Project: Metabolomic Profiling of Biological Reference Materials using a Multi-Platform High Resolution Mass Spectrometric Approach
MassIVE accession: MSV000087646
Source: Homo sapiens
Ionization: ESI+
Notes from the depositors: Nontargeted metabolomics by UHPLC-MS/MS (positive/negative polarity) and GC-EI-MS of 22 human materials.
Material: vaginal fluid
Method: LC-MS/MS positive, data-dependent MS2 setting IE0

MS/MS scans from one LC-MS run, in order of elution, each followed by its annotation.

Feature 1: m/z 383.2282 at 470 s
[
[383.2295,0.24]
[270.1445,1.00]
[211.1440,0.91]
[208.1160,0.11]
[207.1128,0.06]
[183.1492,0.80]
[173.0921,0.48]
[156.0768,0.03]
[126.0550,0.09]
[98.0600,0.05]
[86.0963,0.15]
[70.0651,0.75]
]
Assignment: C18H31N4O5+; most likely C18H30N4O5 as [M+H]+. No structure assigned. Estimated probability 1.00.
Annotated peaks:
  m/z 70.0651 C4H8N+
  m/z 86.0963 C5H12N+
  m/z 98.0600 C5H8NO+
  m/z 126.0550 C6H8NO2+
  m/z 173.0921 C7H13N2O3+
  m/z 183.1492 C10H19N2O+
  m/z 207.1128 C11H15N2O2+ loss of C7H16N2O3
  m/z 211.1440 C11H19N2O2+ loss of C7H12N2O3
  m/z 270.1445 C12H20N3O4+ loss of C6H11NO
  m/z 383.2295 precursor

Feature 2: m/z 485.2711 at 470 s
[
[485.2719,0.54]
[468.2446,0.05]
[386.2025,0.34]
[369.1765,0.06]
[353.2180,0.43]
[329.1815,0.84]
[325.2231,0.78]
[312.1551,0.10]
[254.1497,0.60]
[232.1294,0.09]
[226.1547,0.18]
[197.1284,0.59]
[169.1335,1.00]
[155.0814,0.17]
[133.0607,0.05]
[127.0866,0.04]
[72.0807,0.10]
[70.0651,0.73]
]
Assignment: C21H37N6O7+; most likely C21H36N6O7 as [M+H]+. No structure assigned. Estimated probability 1.00.
Annotated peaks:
  m/z 70.0651 C4H8N+
  m/z 72.0807 C4H10N+
  m/z 133.0607 C4H9N2O3+
  m/z 155.0814 C7H11N2O2+
  m/z 169.1335 C9H17N2O+
  m/z 197.1284 C10H17N2O2+
  m/z 226.1547 C11H20N3O2+
  m/z 232.1294 C9H18N3O4+
  m/z 254.1497 C12H20N3O3+
  m/z 312.1551 C14H22N3O5+ loss of C7H15N3O2
  m/z 329.1815 C14H25N4O5+ loss of C7H12N2O2
  m/z 353.2180 C17H29N4O4+ loss of C4H8N2O3
  m/z 369.1765 C16H25N4O6+ loss of C5H12N2O
  m/z 386.2025 C16H28N5O6+ loss of C5H9NO
  m/z 468.2446 C21H34N5O7+ loss of NH3
  m/z 485.2719 precursor

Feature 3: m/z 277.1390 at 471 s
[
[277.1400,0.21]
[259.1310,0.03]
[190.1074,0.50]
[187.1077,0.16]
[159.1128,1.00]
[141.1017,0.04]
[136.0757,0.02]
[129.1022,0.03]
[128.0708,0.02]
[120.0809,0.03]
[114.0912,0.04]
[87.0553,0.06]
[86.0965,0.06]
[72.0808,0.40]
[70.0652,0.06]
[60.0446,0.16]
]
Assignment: C11H21N2O6+; most likely C11H20N2O6 as [M+H]+. No structure assigned. Likely class: Carboxylic acids and derivatives. Estimated probability 0.98.
Annotated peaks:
  m/z 60.0446 C2H6NO+
  m/z 70.0652 C4H8N+
  m/z 72.0808 C4H10N+
  m/z 86.0965 C5H12N+ loss of C6H9NO6
  m/z 87.0553 C3H7N2O+ loss of C8H14O5
  m/z 114.0912 C6H12NO+ loss of C5H9NO5
  m/z 141.1017 C7H13N2O+ loss of C4H8O5
  m/z 159.1128 C7H15N2O2+ loss of C4H6O4
  m/z 187.1077 C8H15N2O3+ loss of C3H6O3
  m/z 190.1074 C8H16NO4+ loss of C3H5NO2
  m/z 277.1400 precursor

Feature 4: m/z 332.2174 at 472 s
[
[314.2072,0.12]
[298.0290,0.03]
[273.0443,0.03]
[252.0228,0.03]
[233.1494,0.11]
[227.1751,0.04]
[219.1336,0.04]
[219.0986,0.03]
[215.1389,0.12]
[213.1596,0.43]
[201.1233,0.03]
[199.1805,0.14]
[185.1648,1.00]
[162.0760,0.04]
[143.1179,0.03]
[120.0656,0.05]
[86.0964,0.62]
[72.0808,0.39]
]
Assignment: C15H30N3O5+; most likely C15H29N3O5 as [M+H]+. No structure assigned. Estimated probability 0.97.
Annotated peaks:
  m/z 72.0808 C4H10N+
  m/z 86.0964 C5H12N+
  m/z 120.0656 C4H10NO3+
  m/z 162.0760 C6H12NO4+ loss of C9H18N2O
  m/z 185.1648 C10H21N2O+ loss of C5H9NO4
  m/z 199.1805 C11H23N2O+ loss of C4H7NO4
  m/z 213.1596 C11H21N2O2+ loss of C4H9NO3
  m/z 215.1389 C10H19N2O3+ loss of C5H11NO2
  m/z 219.1336 C9H19N2O4+ loss of C6H11NO
  m/z 227.1751 C12H23N2O2+ loss of C3H7NO3
  m/z 233.1494 C10H21N2O4+ loss of C5H9NO
  m/z 314.2072 C15H28N3O4+ loss of H2O
Candidates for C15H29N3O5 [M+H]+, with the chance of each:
  Leu-Val-Thr, CC(C)CC(N)C(=O)NC(C(=O)NC(C(=O)O)C(C)O)C(C)C (0.09)
  Ile-Val-Thr, CCC(C)C(N)C(=O)NC(C(=O)NC(C(=O)O)C(C)O)C(C)C (0.03)
  not listed (0.88)

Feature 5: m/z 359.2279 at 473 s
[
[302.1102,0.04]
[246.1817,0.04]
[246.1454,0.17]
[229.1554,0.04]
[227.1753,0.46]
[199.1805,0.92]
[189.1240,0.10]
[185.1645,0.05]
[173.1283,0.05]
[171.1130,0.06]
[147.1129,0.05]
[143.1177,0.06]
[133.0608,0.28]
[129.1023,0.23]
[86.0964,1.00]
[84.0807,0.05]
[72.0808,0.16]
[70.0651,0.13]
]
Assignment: C16H31N4O5+; most likely C16H30N4O5 as [M+H]+. No structure assigned. Likely class: Polypeptides. Estimated probability 0.96.
Annotated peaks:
  m/z 70.0651 C4H8N+
  m/z 72.0808 C4H10N+
  m/z 84.0807 C5H10N+
  m/z 86.0964 C5H12N+
  m/z 129.1023 C6H13N2O+
  m/z 133.0608 C4H9N2O3+
  m/z 143.1177 C7H15N2O+
  m/z 147.1129 C6H15N2O2+
  m/z 171.1130 C8H15N2O2+ loss of C8H16N2O3
  m/z 173.1283 C8H17N2O2+ loss of C8H14N2O3
  m/z 185.1645 C10H21N2O+ loss of C6H10N2O4
  m/z 189.1240 C8H17N2O3+ loss of C8H14N2O2
  m/z 199.1805 C11H23N2O+ loss of C5H8N2O4
  m/z 227.1753 C12H23N2O2+ loss of C4H8N2O3
  m/z 246.1454 C10H20N3O4+ loss of C6H11NO
  m/z 246.1817 C11H24N3O3+ loss of C5H7NO2

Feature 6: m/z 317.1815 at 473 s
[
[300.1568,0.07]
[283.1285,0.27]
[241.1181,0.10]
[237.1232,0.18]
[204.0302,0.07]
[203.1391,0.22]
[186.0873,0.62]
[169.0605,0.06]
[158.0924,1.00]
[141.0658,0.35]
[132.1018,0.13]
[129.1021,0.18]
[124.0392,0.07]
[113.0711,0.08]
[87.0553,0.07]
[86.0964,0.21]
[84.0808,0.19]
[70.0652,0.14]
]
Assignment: C13H25N4O5+; most likely C13H24N4O5 as [M+H]+. No structure assigned. Estimated probability 0.99.
Annotated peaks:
  m/z 70.0652 C4H8N+
  m/z 84.0808 C5H10N+
  m/z 86.0964 C5H12N+
  m/z 87.0553 C3H7N2O+
  m/z 113.0711 C5H9N2O+
  m/z 124.0392 C6H6NO2+ loss of C7H19N3O3
  m/z 129.1021 C6H13N2O+ loss of C7H12N2O4
  m/z 132.1018 C6H14NO2+ loss of C7H11N3O3
  m/z 141.0658 C6H9N2O2+ loss of C7H16N2O3
  m/z 158.0924 C6H12N3O2+ loss of C7H13NO3
  m/z 169.0605 C7H9N2O3+ loss of C6H16N2O2
  m/z 186.0873 C7H12N3O3+ loss of C6H13NO2
  m/z 203.1391 C9H19N2O3+ loss of C4H6N2O2
  m/z 237.1232 C12H17N2O3+ loss of CH8N2O2
  m/z 241.1181 C11H17N2O4+ loss of C2H8N2O

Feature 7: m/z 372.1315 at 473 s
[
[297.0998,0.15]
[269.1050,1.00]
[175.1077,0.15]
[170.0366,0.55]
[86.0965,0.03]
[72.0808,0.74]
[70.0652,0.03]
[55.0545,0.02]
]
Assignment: C16H23ClN3O5+; most likely C16H22ClN3O5 as [M+H]+. No structure assigned. Likely class: Carboxylic acids and derivatives. Estimated probability 0.99.
Annotated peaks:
  m/z 72.0808 C4H10N+
  m/z 170.0366 C8H9ClNO+
  m/z 175.1077 C7H15N2O3+ loss of C9H8ClNO2
  m/z 269.1050 C13H18ClN2O2+ loss of C3H5NO3
  m/z 297.0998 C14H18ClN2O3+ loss of C2H5NO2
Candidates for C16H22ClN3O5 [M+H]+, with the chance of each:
  CC(C)C(NC(=O)C(N)Cc1ccc(O)c(Cl)c1)C(=O)NCC(=O)O (in silico) (0.24)
  not listed (0.76)

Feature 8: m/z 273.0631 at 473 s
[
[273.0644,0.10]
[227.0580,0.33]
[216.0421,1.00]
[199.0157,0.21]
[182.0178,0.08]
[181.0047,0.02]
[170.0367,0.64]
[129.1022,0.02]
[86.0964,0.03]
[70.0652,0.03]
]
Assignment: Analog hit: Gly-Tyr | NCC(O)=NC(Cc1ccc(O)cc1)C(=O)O | [M+H]+ | delta +33.9610 | +Cl -H. Likely C11H13ClN2O4, observed as [M+H]+. Likely change: a chlorinated form. Treat the relationship as a lead only.
Annotated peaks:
  m/z 70.0652 C4H8N+
  m/z 86.0964 C5H12N+ loss of C6H2ClNO4
  m/z 170.0367 C8H9ClNO+ loss of C3H5NO3
  m/z 181.0047 C9H6ClO2+ loss of C2H8N2O2
  m/z 199.0157 C9H8ClO3+ loss of C2H6N2O
  m/z 216.0421 C9H11ClNO3+ loss of C2H3NO
  m/z 227.0580 C10H12ClN2O2+ loss of CH2O2
  m/z 273.0644 precursor

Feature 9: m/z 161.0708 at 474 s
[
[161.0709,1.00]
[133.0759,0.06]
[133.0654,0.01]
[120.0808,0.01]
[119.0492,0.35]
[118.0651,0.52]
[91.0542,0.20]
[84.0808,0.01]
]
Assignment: C9H9N2O+; most likely C9H8N2O as [M+H]+. No structure assigned. Estimated probability 0.71.
Annotated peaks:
  m/z 91.0542 C7H7+ loss of C2H2N2O
  m/z 118.0651 C8H8N+ loss of HNCO
  m/z 119.0492 C8H7O+ loss of CH2N2
  m/z 133.0759 C8H9N2+ loss of CO
  m/z 161.0709 precursor

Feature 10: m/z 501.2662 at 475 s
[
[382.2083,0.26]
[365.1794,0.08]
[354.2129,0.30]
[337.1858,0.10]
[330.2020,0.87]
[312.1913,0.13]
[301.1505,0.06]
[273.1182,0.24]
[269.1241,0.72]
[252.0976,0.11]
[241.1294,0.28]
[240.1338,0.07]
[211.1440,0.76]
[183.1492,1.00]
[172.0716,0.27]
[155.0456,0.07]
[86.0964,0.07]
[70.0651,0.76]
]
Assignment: C21H37N6O8+; most likely C21H36N6O8 as [M+H]+. No structure assigned. Likely class: Polypeptides. Estimated probability 1.00.
Annotated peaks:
  m/z 70.0651 C4H8N+
  m/z 86.0964 C5H12N+
  m/z 155.0456 C6H7N2O3+
  m/z 172.0716 C6H10N3O3+
  m/z 183.1492 C10H19N2O+
  m/z 211.1440 C11H19N2O2+
  m/z 240.1338 C11H18N3O3+
  m/z 241.1294 C10H17N4O3+
  m/z 252.0976 C11H14N3O4+
  m/z 269.1241 C11H17N4O4+
  m/z 301.1505 C12H21N4O5+
  m/z 312.1913 C15H26N3O4+ loss of C6H11N3O4
  m/z 330.2020 C15H28N3O5+ loss of C6H9N3O3
  m/z 337.1858 C15H29O8+ loss of C6H8N6
  m/z 382.2083 C17H28N5O5+ loss of C4H9NO3

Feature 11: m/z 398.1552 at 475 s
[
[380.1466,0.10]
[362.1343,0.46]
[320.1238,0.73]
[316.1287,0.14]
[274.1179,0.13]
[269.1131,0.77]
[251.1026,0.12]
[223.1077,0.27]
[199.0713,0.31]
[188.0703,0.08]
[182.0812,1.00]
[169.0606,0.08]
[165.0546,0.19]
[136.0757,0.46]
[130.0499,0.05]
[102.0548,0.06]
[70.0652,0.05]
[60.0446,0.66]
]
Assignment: C17H24N3O8+; most likely C17H23N3O8 as [M+H]+. No structure assigned. Likely class: Polypeptides. Estimated probability 1.00.
Annotated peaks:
  m/z 60.0446 C2H6NO+
  m/z 70.0652 C4H8N+
  m/z 102.0548 C4H8NO2+
  m/z 130.0499 C5H8NO3+
  m/z 136.0757 C8H10NO+
  m/z 165.0546 C9H9O3+
  m/z 169.0606 C7H9N2O3+
  m/z 182.0812 C9H12NO3+
  m/z 188.0703 C11H10NO2+
  m/z 199.0713 C8H11N2O4+ loss of C9H13NO4
  m/z 223.1077 C11H15N2O3+ loss of C6H9NO5
  m/z 251.1026 C12H15N2O4+ loss of C5H9NO4
  m/z 269.1131 C12H17N2O5+ loss of C5H7NO3
  m/z 274.1179 C14H16N3O3+ loss of C3H8O5
  m/z 316.1287 C16H18N3O4+ loss of CH6O4
  m/z 320.1238 C15H18N3O5+ loss of C2H6O3
  m/z 362.1343 C17H20N3O6+ loss of 2 H2O
Candidates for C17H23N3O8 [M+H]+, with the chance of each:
  CC(=O)NC(CO)C(=O)NC(CO)C(=O)NC(Cc1ccc(O)cc1)C(=O)O (in silico) (0.11)
  Glu-Ser-Tyr, NC(CCC(=O)O)C(=O)NC(CO)C(=O)NC(Cc1ccc(O)cc1)C(=O)O (0.07)
  not listed (0.82)

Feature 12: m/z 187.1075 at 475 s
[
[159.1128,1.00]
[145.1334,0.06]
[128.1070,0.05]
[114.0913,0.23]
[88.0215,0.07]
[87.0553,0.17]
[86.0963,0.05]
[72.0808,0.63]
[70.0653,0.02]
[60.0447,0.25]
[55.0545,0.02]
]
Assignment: The ion is C8H15N2O3+. Likely class: Carboxylic acids and derivatives. Estimated probability 0.99.
Annotated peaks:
  m/z 60.0447 C2H6NO+ loss of C6H9NO2
  m/z 72.0808 C4H10N+ loss of C4H5NO3
  m/z 86.0963 C5H12N+ loss of C3H3NO3
  m/z 87.0553 C3H7N2O+ loss of C5H8O2
  m/z 114.0913 C6H12NO+ loss of C2H3NO2
  m/z 128.1070 C7H14NO+ loss of CHNO2
  m/z 159.1128 C7H15N2O2+ loss of CO

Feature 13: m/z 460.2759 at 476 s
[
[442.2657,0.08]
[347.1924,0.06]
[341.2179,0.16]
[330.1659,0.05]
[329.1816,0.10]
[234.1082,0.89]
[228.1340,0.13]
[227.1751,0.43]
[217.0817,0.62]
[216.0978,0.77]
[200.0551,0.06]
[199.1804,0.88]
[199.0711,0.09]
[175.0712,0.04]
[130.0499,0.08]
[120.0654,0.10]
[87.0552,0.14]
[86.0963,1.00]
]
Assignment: C20H38N5O7+; most likely C20H37N5O7 as [M+H]+. No structure assigned. Likely class: Polypeptides. Estimated probability 0.99.
Annotated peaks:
  m/z 86.0963 C5H12N+
  m/z 87.0552 C3H7N2O+
  m/z 120.0654 C4H10NO3+
  m/z 130.0499 C5H8NO3+
  m/z 199.0711 C8H11N2O4+
  m/z 199.1804 C11H23N2O+
  m/z 200.0551 C8H10NO5+
  m/z 216.0978 C8H14N3O4+
  m/z 217.0817 C8H13N2O5+
  m/z 227.1751 C12H23N2O2+
  m/z 228.1340 C10H18N3O3+
  m/z 234.1082 C8H16N3O5+
  m/z 329.1816 C14H25N4O5+ loss of C6H13NO2
  m/z 330.1659 C14H24N3O6+ loss of C6H14N2O
  m/z 341.2179 C16H29N4O4+ loss of C4H9NO3
  m/z 347.1924 C14H27N4O6+ loss of C6H11NO
  m/z 442.2657 C20H36N5O6+ loss of H2O

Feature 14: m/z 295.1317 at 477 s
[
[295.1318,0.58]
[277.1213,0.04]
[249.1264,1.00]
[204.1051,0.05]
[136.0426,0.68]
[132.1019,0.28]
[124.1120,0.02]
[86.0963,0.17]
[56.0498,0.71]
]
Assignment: C11H23N2O5S+; most likely C11H22N2O5S as [M+H]+. No structure assigned. Estimated probability 0.99.
Annotated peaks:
  m/z 56.0498 C3H6N+
  m/z 86.0963 C5H12N+
  m/z 132.1019 C6H14NO2+ loss of C5H9NO3S
  m/z 136.0426 C4H10NO2S+ loss of C7H13NO3
  m/z 204.1051 C9H18NO2S+ loss of C2H5NO3
  m/z 249.1264 C10H21N2O3S+ loss of CH2O2
  m/z 277.1213 C11H21N2O4S+ loss of H2O
  m/z 295.1318 precursor
Candidates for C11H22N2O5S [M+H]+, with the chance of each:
  CC(C)CC(NC(=O)C(N)CCS(C)(=O)=O)C(=O)O (0.19)
  CCC(C)C(NC(=O)C(N)CCS(C)(=O)=O)C(=O)O (0.14)
  not listed (0.67)

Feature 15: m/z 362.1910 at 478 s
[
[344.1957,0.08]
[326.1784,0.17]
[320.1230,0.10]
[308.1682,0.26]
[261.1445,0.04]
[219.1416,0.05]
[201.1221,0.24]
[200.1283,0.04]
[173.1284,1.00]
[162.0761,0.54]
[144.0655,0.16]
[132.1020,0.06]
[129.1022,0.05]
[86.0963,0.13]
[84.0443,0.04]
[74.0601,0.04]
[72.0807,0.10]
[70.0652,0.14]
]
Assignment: C15H28N3O7+; most likely C15H27N3O7 as [M+H]+. No structure assigned. Estimated probability 0.94.
Annotated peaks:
  m/z 70.0652 C4H8N+
  m/z 72.0807 C4H10N+
  m/z 74.0601 C3H8NO+
  m/z 86.0963 C5H12N+
  m/z 129.1022 C6H13N2O+
  m/z 132.1020 C6H14NO2+
  m/z 144.0655 C6H10NO3+
  m/z 162.0761 C6H12NO4+
  m/z 173.1284 C8H17N2O2+ loss of C7H11NO5
  m/z 200.1283 C10H18NO3+ loss of C5H10N2O4
  m/z 261.1445 C11H21N2O5+ loss of C4H7NO2

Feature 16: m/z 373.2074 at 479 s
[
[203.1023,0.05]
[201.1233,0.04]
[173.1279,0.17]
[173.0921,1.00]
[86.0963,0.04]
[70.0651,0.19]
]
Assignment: C16H29N4O6+; most likely C16H28N4O6 as [M+H]+. No structure assigned. Estimated probability 0.99.
Annotated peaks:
  m/z 70.0651 C4H8N+
  m/z 173.0921 C7H13N2O3+
  m/z 173.1279 C8H17N2O2+
  m/z 203.1023 C8H15N2O4+ loss of C8H14N2O2
Candidates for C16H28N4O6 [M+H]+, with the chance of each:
  CC(C)CC(NC(=O)C(N)CO)C(=O)N1CCCC1C(=O)NCC(=O)O (in silico) (0.06)
  CC(C)CC(N)C(=O)NC(CO)C(=O)N1CCCC1C(=O)NCC(=O)O (in silico) (0.04)
  CCC(C)C(NC(=O)C(N)CO)C(=O)N1CCCC1C(=O)NCC(=O)O (in silico) (0.04)
  not listed (0.86)

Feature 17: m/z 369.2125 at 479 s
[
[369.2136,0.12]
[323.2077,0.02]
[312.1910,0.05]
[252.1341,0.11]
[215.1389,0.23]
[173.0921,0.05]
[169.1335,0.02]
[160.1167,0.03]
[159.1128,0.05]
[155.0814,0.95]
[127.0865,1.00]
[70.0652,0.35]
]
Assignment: C17H29N4O5+; most likely C17H28N4O5 as [M+H]+. No structure assigned. Estimated probability 0.98.
Annotated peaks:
  m/z 70.0652 C4H8N+
  m/z 127.0865 C6H11N2O+
  m/z 155.0814 C7H11N2O2+
  m/z 159.1128 C7H15N2O2+
  m/z 173.0921 C7H13N2O3+ loss of C10H16N2O2
  m/z 215.1389 C10H19N2O3+ loss of C7H10N2O2
  m/z 252.1341 C12H18N3O3+ loss of C5H11NO2
  m/z 312.1910 C15H26N3O4+ loss of C2H3NO
  m/z 369.2136 precursor
Candidates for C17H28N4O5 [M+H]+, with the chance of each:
  CC(C)C(NC(=O)C1CCCN1C(=O)C1CCCN1C(=O)CN)C(=O)O (in silico) (0.22)
  not listed (0.78)

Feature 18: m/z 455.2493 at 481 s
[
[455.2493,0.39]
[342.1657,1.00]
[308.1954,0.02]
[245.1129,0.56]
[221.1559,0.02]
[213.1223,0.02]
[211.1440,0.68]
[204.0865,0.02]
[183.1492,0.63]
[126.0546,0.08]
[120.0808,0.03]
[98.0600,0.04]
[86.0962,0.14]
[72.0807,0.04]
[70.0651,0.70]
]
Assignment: C21H35N4O7+; most likely C21H34N4O7 as [M+H]+. No structure assigned. Likely class: Polypeptides. Estimated probability 0.99.
Annotated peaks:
  m/z 70.0651 C4H8N+
  m/z 86.0962 C5H12N+
  m/z 98.0600 C5H8NO+
  m/z 126.0546 C6H8NO2+
  m/z 183.1492 C10H19N2O+
  m/z 211.1440 C11H19N2O2+
  m/z 245.1129 C10H17N2O5+
  m/z 342.1657 C15H24N3O6+ loss of C6H11NO
  m/z 455.2493 precursor
Candidates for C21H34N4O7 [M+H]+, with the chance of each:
  CC(C)CC(N)C(=O)N1CCCC1C(=O)N1CCCC1C(=O)NC(CCC(=O)O)C(=O)O (in silico) (0.09)
  CCC(C)C(N)C(=O)N1CCCC1C(=O)N1CCCC1C(=O)NC(CCC(=O)O)C(=O)O (in silico) (0.09)
  not listed (0.82)

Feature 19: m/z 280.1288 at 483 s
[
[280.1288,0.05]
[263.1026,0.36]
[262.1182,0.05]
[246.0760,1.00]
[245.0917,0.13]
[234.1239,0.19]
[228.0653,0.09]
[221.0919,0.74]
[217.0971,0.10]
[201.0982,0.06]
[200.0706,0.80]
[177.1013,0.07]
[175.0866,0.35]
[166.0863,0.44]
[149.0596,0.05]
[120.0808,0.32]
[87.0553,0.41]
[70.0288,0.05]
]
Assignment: Level 2: asparaginyl-phenylalanine | C13H17N3O4 | [M+H]+ | NC(=O)CC(N)C(=O)NC(Cc1ccccc1)C(=O)O Isomers are not excluded.
Annotated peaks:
  m/z 87.0553 C3H7N2O+ loss of C10H11NO3
  m/z 120.0808 C8H10N+ phenylalanine immonium
  m/z 149.0596 C9H9O2+ (*C(Cc1ccccc1)C(=O)O)
  m/z 166.0863 C9H12NO2+ (*NC(Cc1ccccc1)C(=O)O)
  m/z 175.0866 C10H11N2O+ loss of C3H7NO3
  m/z 177.1013 C10H13N2O+ loss of C3H5NO3
  m/z 200.0706 C12H10NO2+ loss of CH8N2O2
  m/z 217.0971 C12H13N2O2+ loss of CH5NO2
  m/z 221.0919 C11H13N2O3+ (*C(N)C(=O)NC(Cc1ccccc1)C(=O)O)
  m/z 234.1239 C12H16N3O2+ loss of CH2O2
  m/z 245.0917 C13H13N2O3+ loss of H2O + NH3
  m/z 263.1026 C13H15N2O4+ loss of NH3
  m/z 280.1288 precursor

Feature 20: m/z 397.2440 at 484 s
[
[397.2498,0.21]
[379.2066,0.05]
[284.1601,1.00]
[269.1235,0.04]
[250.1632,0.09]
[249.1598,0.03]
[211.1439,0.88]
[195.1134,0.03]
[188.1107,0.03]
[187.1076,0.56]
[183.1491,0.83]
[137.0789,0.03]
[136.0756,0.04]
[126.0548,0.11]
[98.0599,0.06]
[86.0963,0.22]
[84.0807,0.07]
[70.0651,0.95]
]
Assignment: C19H33N4O5+; most likely C19H32N4O5 as [M+H]+. No structure assigned. Likely class: Polypeptides. Estimated probability 1.00.
Annotated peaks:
  m/z 70.0651 C4H8N+
  m/z 84.0807 C5H10N+
  m/z 86.0963 C5H12N+
  m/z 98.0599 C5H8NO+
  m/z 126.0548 C6H8NO2+
  m/z 136.0756 C8H10NO+
  m/z 183.1491 C10H19N2O+
  m/z 187.1076 C8H15N2O3+
  m/z 211.1439 C11H19N2O2+ loss of C8H14N2O3
  m/z 284.1601 C13H22N3O4+ loss of C6H11NO
Candidates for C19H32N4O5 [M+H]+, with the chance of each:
  CC(C)CC(N)C(=O)N1CCCC1C(=O)N1CCCC1C(=O)NC(C)C(=O)O (in silico) (0.07)
  CCC(C)C(N)C(=O)N1CCCC1C(=O)N1CCCC1C(=O)NC(C)C(=O)O (in silico) (0.07)
  not listed (0.86)
